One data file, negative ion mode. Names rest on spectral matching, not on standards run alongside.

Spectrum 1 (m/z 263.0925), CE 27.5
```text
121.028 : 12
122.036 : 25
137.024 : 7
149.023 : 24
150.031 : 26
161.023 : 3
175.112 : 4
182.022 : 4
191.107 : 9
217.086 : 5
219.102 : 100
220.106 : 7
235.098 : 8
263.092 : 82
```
Likely formula C14H16O5 ([M-H]-, ion C14H15O5-). Estimated probability 0.98.
Ranked candidates for C14H16O5 [M-H]-: 0.14 Penicillisocoumarin A, CC(=O)CCCC1Cc2c(O)ccc(O)c2C(=O)O1 | 0.06 4,5,8-trihydroxy-3-pent-1-enyl-3,4-dihydroisochromen-1-one, CCCC=CC1OC(=O)c2c(O)ccc(O)c2C1O | 0.06 Aspergimarin F, CC(=O)CCCC1Cc2ccc(O)c(O)c2C(=O)O1 | 0.74 none of these
Assigned peaks: 137.024 C7H5O3- | 217.086 C13H13O3- (loss of CH2O2) | 219.102 C13H15O3- (loss of CO2) | 235.098 C13H15O4- (loss of CO) | 263.092 precursor

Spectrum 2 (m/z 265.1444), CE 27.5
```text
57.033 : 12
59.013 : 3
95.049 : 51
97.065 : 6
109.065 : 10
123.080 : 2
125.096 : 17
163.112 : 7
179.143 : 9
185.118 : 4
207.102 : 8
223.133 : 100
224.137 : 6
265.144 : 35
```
Ion formula C15H21O4-; adduct and structure open. Estimated probability 1.00.
Assigned peaks: 179.143 C12H19O- (loss of C3H2O3) | 207.102 C12H15O3- (loss of C3H6O) | 223.133 C13H19O3- (loss of C2H2O) | 265.144 precursor

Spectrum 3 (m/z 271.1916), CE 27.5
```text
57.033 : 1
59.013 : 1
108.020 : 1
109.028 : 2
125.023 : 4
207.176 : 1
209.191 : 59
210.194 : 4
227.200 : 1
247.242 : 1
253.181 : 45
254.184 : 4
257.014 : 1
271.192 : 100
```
Likely formula C15H28O4 ([M-H]-, ion C15H27O4-). Class: Fatty Acyls. Estimated probability 0.99.
Ranked candidates for C15H28O4 [M-H]-: 0.46 Pentadecanedioic acid, O=C(O)CCCCCCCCCCCCCC(=O)O | 0.04 2,6,10-trimethyldodecanedioic acid, CC(CCCC(C)CC(=O)O)CCCC(C)C(=O)O | 0.50 none of these
Assigned peaks: 209.191 C14H25O- (loss of CH2O3) | 253.181 C15H25O3- (loss of H2O) | 271.192 precursor

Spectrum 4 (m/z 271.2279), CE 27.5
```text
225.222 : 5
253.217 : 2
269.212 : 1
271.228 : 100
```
Ion formula C16H31O3-; adduct and structure open. Class: Fatty Acyls. Estimated probability 1.00.
Assigned peaks: 225.222 C15H29O- (loss of CH2O2) | 271.228 precursor

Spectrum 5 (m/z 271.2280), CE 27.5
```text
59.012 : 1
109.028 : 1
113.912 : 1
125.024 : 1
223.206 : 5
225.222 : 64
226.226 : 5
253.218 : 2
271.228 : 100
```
Ion formula C16H31O3-; adduct and structure open. Class: Fatty Acyls. Estimated probability 1.00.
Assigned peaks: 225.222 C15H29O- (loss of CH2O2) | 271.228 precursor

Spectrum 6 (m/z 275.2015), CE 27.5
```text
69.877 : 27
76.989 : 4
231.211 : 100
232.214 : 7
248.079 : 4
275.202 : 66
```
Ion formula C18H27O2-; adduct and structure open. Estimated probability 1.00.
Assigned peaks: 231.211 C17H27- (loss of CO2) | 275.202 precursor

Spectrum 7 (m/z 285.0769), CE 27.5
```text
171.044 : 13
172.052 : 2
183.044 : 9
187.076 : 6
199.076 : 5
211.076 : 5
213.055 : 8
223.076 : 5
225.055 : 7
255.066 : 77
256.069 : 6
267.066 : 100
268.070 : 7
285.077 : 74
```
Likely formula C16H14O5 ([M-H]-, ion C16H13O5-). Estimated probability 1.00.
Assigned peaks: 199.076 C13H11O2- (loss of C3H2O3) | 213.055 C13H9O3- (loss of C3H4O2) | 223.076 C15H11O2- (loss of CH2O3) | 225.055 C14H9O3- (loss of C2H4O2) | 255.066 C15H11O4- (loss of CH2O) | 267.066 C16H11O4- (loss of H2O) | 285.077 precursor

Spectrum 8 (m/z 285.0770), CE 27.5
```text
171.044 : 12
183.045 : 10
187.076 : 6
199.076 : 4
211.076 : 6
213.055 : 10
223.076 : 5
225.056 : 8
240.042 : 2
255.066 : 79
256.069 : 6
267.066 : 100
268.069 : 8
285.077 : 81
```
Likely formula C16H14O5 ([M-H]-, ion C16H13O5-). Estimated probability 1.00.
Assigned peaks: 171.044 C11H7O2- | 183.045 C12H7O2- | 211.076 C14H11O2- (loss of C2H2O3) | 213.055 C13H9O3- (loss of C3H4O2) | 223.076 C15H11O2- (loss of CH2O3) | 225.056 C14H9O3- (loss of C2H4O2) | 255.066 C15H11O4- (loss of CH2O) | 267.066 C16H11O4- (loss of H2O) | 285.077 precursor

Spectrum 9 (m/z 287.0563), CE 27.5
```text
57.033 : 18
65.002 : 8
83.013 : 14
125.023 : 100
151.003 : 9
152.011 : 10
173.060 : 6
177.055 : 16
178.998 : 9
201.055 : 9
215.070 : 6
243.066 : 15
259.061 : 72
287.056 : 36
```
C15H12O6, seen as [M-H]-. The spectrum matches Dihydrokaempferol, O=C1c2c(O)cc(O)cc2OC(c2ccc(O)cc2)C1O (MSI level 2). The isomer Maesopsin (O=C1c2c(O)cc(O)cc2OC1(O)Cc1ccc(O)cc1) fits about as well. (Phenylpropanoids and polyketides / Flavonoids).
Assigned peaks: 201.055 C12H9O3- (loss of C3H2O3) | 243.066 C14H11O4- (loss of CO2) | 259.061 C14H11O5- (loss of CO) | 287.056 precursor

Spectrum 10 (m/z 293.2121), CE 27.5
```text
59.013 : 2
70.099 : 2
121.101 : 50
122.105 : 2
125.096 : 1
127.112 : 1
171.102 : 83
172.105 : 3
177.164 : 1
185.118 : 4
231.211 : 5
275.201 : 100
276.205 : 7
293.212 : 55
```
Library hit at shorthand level: FA 18:3;O | C18H30O3 | [M-H]-. Compound class: fatty acid. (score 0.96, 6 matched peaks).
Assigned peaks: 185.118 C10H17O3- | 231.211 C17H27- (loss of CH2O3) | 275.201 C18H27O2- (loss of H2O) | 293.212 precursor

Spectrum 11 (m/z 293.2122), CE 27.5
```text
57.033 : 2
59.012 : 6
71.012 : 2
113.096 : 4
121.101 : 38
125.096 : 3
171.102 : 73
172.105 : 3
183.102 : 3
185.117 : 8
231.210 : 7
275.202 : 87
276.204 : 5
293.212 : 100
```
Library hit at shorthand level: FA 18:3;O | C18H30O3 | [M-H]-. Only the carbons, unsaturation and extra oxygens of the chain are known. (fatty acid). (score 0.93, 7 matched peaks).
Assigned peaks: 275.202 C18H27O2- (loss of H2O) | 293.212 precursor

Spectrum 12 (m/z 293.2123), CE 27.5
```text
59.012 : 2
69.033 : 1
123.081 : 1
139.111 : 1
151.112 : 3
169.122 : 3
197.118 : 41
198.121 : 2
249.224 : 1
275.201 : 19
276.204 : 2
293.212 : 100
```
Ion formula C18H29O3-; adduct and structure open. Class: Fatty Acyls. Estimated probability 1.00.
Assigned peaks: 197.118 C11H17O3- (loss of C7H12) | 275.201 C18H27O2- (loss of H2O) | 293.212 precursor

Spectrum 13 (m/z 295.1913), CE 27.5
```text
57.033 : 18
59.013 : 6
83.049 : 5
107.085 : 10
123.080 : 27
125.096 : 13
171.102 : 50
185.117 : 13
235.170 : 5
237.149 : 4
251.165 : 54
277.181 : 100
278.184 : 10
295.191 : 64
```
Ion formula C17H27O4-; adduct and structure open. Estimated probability 1.00.
Assigned peaks: 235.170 C15H23O2- (loss of C2H4O2) | 251.165 C15H23O3- (loss of C2H4O) | 277.181 C17H25O3- (loss of H2O) | 295.191 precursor

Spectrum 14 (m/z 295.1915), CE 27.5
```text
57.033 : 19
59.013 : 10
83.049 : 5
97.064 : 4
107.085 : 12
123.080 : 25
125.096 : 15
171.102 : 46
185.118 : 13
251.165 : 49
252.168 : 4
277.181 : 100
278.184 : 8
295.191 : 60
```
Ion formula C17H27O4-; adduct and structure open. Estimated probability 1.00.
Assigned peaks: 185.118 C10H17O3- | 251.165 C15H23O3- (loss of C2H4O) | 277.181 C17H25O3- (loss of H2O) | 295.191 precursor

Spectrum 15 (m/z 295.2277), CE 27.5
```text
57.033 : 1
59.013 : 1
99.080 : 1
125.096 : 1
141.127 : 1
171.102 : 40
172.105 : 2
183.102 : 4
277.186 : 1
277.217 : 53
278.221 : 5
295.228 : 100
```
[M-H]- of FA 18:2;O, C18H32O3; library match, given at the level the spectrum supports. (fatty acid). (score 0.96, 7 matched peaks).
Assigned peaks: 277.217 C18H29O2- (loss of H2O) | 295.228 precursor

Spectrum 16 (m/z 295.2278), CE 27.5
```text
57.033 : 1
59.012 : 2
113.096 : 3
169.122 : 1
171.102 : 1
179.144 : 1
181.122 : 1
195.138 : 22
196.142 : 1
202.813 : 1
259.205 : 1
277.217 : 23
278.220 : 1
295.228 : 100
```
Ion formula C18H31O3-; adduct and structure open. Class: Fatty Acyls. Estimated probability 1.00.
Assigned peaks: 171.102 C9H15O3- | 179.144 C12H19O- | 195.138 C12H19O2- | 277.217 C18H29O2- (loss of H2O) | 295.228 precursor

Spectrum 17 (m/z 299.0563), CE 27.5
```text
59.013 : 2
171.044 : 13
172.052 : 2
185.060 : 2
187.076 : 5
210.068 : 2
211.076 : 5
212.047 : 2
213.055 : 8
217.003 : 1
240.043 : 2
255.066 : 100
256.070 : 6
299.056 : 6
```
Likely formula C16H12O6 ([M-H]-, ion C16H11O6-). Estimated probability 0.99.
Assigned peaks: 211.076 C14H11O2- (loss of C2O4) | 213.055 C13H9O3- (loss of C3H2O3) | 255.066 C15H11O4- (loss of CO2) | 299.056 precursor

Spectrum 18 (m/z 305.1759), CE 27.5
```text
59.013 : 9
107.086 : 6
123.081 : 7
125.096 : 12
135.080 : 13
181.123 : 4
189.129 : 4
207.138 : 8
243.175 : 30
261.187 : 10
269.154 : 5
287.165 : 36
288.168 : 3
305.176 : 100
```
Ion formula C18H25O4-; adduct and structure open. Class: Fatty Acyls. Estimated probability 1.00.
Assigned peaks: 123.081 C8H11O- | 181.123 C11H17O2- | 189.129 C13H17O- | 243.175 C17H23O- (loss of CH2O3) | 261.187 C17H25O2- (loss of CO2) | 287.165 C18H23O3- (loss of H2O) | 305.176 precursor

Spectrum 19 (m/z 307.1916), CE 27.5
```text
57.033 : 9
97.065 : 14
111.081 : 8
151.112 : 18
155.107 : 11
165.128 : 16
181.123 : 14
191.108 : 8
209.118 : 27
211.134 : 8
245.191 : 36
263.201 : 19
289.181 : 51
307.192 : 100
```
Ion formula C18H27O4-; adduct and structure open. Class: Fatty Acyls. Estimated probability 0.99.
Assigned peaks: 151.112 C10H15O- | 165.128 C11H17O- | 191.108 C12H15O2- | 209.118 C12H17O3- (loss of C6H10O) | 211.134 C12H19O3- (loss of C6H8O) | 245.191 C17H25O- (loss of CH2O3) | 263.201 C17H27O2- (loss of CO2) | 289.181 C18H25O3- (loss of H2O) | 307.192 precursor

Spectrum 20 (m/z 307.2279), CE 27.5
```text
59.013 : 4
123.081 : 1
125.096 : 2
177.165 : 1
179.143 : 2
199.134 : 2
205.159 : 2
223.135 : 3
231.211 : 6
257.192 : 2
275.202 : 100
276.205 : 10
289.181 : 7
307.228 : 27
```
Likely formula C19H32O3 ([M-H]-, ion C19H31O3-). Class: Fatty Acyls. Estimated probability 0.98.
Ranked candidates for C19H32O3 [M-H]-: 0.34 13-methoxyoctadeca-9,11,15-trienoic acid, CCC=CCC(C=CC=CCCCCCCCC(=O)O)OC | 0.11 CCCCCC=CC(C=CCC=CCCCCC(=O)O)OC | 0.06 9-methoxyoctadeca-10,12,15-trienoic acid, CCC=CCC=CC=CC(CCCCCCCC(=O)O)OC | 0.49 none of these
Assigned peaks: 231.211 C17H27- (loss of C2H4O3) | 275.202 C18H27O2- (loss of CH4O) | 307.228 precursor

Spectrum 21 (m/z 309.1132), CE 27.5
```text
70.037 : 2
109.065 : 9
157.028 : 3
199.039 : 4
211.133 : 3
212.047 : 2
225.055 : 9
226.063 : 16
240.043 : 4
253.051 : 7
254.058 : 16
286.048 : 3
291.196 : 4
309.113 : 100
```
Putatively Moracin C (C19H18O4, [M-H]-): CC(C)=CCc1c(O)cc(-c2cc3ccc(O)cc3o2)cc1O. Class: Phenylpropanoids and polyketides > 2-arylbenzofuran flavonoids.
Assigned peaks: 199.039 C12H7O3- | 225.055 C14H9O3- (loss of C5H8O) | 226.063 C14H10O3-• | 240.043 C14H8O4-• | 253.051 C15H9O4- (loss of C4H8) | 254.058 C15H10O4-• | 309.113 precursor

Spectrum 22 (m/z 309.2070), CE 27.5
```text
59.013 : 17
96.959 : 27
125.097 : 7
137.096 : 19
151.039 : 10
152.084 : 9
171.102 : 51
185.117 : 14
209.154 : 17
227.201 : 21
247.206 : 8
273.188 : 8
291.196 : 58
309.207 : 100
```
Ion formula C18H29O4-; adduct and structure open. Estimated probability 1.00.
Assigned peaks: 125.097 C8H13O- | 151.039 C8H7O3- | 152.084 C9H12O2-• | 171.102 C9H15O3- | 291.196 C18H27O3- (loss of H2O) | 309.207 precursor

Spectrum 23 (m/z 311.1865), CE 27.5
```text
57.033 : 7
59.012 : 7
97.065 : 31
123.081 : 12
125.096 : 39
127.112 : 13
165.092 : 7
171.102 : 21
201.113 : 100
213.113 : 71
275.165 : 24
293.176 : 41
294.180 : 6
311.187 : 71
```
Likely formula C17H28O5 ([M-H]-, ion C17H27O5-). Estimated probability 0.99.
Assigned peaks: 165.092 C10H13O2- | 201.113 C10H17O4- | 213.113 C11H17O4- (loss of C6H10O) | 275.165 C17H23O3- (loss of 2 H2O) | 293.176 C17H25O4- (loss of H2O) | 311.187 precursor

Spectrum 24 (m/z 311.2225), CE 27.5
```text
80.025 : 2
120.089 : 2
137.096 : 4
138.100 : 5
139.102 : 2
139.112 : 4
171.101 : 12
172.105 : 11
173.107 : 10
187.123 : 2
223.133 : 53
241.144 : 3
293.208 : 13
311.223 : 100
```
Ion formula C18H31O4-; adduct and structure open. Estimated probability 1.00.
Assigned peaks: 223.133 C13H19O3- (loss of C5H12O) | 241.144 C13H21O4- (loss of C5H10) | 311.223 precursor

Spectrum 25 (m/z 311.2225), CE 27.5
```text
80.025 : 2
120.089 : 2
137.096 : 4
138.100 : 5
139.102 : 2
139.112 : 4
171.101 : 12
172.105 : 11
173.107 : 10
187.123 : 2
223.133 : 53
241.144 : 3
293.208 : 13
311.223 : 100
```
Ion formula C18H31O4-; adduct and structure open. Estimated probability 1.00.
Assigned peaks: 223.133 C13H19O3- (loss of C5H12O) | 241.144 C13H21O4- (loss of C5H10) | 311.223 precursor

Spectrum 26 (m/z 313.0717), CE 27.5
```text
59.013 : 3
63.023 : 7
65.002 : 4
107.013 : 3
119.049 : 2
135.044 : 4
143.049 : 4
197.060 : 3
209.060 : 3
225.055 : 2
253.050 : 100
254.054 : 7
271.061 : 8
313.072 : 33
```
[M-H]-, C17H14O6, C1(=O)c2c(O)cc(O)cc2OC(c2ccccc2)C1OC(C)=O, [(2S,3S)-5,7-dihydroxy-4-oxo-2-phenyl-2,3-dihydrochromen-3-yl] acetate [level 2]. (Flavonoids).
Assigned peaks: 253.050 C15H9O4- (loss of C2H4O2) | 271.061 C15H11O5- (loss of C2H2O) | 313.072 precursor

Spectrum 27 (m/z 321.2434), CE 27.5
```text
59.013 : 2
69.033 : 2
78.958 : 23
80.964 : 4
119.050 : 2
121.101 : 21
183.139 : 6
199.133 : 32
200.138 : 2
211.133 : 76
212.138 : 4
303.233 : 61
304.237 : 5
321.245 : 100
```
Ion formula C20H33O3-; adduct and structure open. Estimated probability 0.99.
Assigned peaks: 183.139 C11H19O2- | 211.133 C12H19O3- | 303.233 C20H31O2- (loss of H2O) | 321.245 precursor

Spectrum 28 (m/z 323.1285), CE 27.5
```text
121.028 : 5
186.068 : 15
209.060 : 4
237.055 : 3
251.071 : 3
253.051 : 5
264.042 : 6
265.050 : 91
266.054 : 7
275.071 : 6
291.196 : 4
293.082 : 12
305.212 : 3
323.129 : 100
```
Likely formula C20H20O4 ([M-H]-, ion C20H19O4-). Estimated probability 0.95.
Assigned peaks: 253.051 C15H9O4- (loss of C5H10) | 265.050 C16H9O4- (loss of C4H10) | 275.071 C18H11O3- (loss of C2H8O) | 293.082 C18H13O4- (loss of C2H6) | 323.129 precursor

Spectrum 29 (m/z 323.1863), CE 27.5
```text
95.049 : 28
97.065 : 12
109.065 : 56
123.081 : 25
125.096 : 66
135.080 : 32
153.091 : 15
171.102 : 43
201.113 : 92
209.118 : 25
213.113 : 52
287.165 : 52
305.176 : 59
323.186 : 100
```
Ion formula C18H27O5-; adduct and structure open. Estimated probability 1.00.
Assigned peaks: 123.081 C8H11O- | 201.113 C10H17O4- | 209.118 C12H17O3- | 213.113 C11H17O4- | 287.165 C18H23O3- (loss of 2 H2O) | 305.176 C18H25O4- (loss of H2O) | 323.186 precursor

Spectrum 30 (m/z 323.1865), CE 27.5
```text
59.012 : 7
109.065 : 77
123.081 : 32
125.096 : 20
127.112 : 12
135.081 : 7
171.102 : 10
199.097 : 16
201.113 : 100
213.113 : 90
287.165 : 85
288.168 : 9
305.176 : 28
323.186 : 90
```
Ion formula C18H27O5-; adduct and structure open. Estimated probability 1.00.
Assigned peaks: 171.102 C9H15O3- | 201.113 C10H17O4- | 213.113 C11H17O4- | 287.165 C18H23O3- (loss of 2 H2O) | 305.176 C18H25O4- (loss of H2O) | 323.186 precursor

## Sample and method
Species named by the depositors: Morus alba
Acquired on: Q Exactive
Dataset: Reference metabolome of Morus alba, several tissues, redundant spectra removed
